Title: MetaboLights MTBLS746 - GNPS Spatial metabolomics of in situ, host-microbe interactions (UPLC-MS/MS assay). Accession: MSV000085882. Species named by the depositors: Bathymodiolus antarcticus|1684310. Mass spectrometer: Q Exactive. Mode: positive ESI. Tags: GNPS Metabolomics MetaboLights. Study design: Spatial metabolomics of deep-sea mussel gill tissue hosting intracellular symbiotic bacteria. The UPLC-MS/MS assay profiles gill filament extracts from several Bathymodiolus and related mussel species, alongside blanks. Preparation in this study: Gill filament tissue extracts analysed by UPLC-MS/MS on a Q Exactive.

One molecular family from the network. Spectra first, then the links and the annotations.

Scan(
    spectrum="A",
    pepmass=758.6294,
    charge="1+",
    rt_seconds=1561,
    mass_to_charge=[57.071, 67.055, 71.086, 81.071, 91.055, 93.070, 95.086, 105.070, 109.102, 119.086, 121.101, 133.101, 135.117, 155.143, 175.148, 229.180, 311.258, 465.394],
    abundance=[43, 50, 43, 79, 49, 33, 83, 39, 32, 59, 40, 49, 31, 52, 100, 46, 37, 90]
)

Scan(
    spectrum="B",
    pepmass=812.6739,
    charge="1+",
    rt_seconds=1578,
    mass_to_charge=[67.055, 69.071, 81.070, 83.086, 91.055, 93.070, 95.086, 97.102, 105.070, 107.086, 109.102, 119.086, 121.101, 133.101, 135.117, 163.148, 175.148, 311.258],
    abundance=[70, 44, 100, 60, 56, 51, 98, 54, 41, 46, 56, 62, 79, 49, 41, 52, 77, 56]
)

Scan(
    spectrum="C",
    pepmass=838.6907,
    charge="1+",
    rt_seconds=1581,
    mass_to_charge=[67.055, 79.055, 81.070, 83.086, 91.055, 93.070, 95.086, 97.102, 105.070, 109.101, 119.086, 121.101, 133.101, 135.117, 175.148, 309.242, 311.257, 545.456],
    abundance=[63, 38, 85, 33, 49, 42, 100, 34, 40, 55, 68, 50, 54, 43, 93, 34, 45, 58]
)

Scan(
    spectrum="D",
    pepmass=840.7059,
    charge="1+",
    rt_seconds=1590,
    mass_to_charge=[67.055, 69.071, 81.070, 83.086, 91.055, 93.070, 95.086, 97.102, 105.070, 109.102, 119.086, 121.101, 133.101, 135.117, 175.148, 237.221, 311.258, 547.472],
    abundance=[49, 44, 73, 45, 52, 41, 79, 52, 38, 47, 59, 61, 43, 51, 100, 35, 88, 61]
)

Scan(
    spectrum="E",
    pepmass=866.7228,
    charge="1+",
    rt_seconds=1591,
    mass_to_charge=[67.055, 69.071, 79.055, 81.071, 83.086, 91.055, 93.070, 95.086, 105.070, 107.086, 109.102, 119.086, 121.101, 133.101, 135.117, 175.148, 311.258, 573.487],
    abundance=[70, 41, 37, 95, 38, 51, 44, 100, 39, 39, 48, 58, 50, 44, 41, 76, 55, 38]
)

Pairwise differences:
E - D: 26.017 (+C2H2)
E - C: 28.032 (+C2H4)
E - A: 108.093 (+C8H12)
E - B: 54.049 (+C4H6)

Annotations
E: Ion C55H96NO6+, likely [M+NH4]+ of C55H92O6; structure open.
D: Lipid: TG 50:6 (C53H90O6, [M+NH4]+).
C: Fragment formulas: 175.148 C13H19+, 119.086 C9H11+, 95.086 C7H11+, 81.070 C6H9+. triacylglycerol; TG 50:7; C53H88O6; [M+NH4]+. Sum composition; the individual chains are not resolved.
A: Level 3: TG 44:5 | C47H80O6 | [M+NH4]+.
B: Ion C51H90NO6+, likely [M+NH4]+ of C51H86O6; structure open.
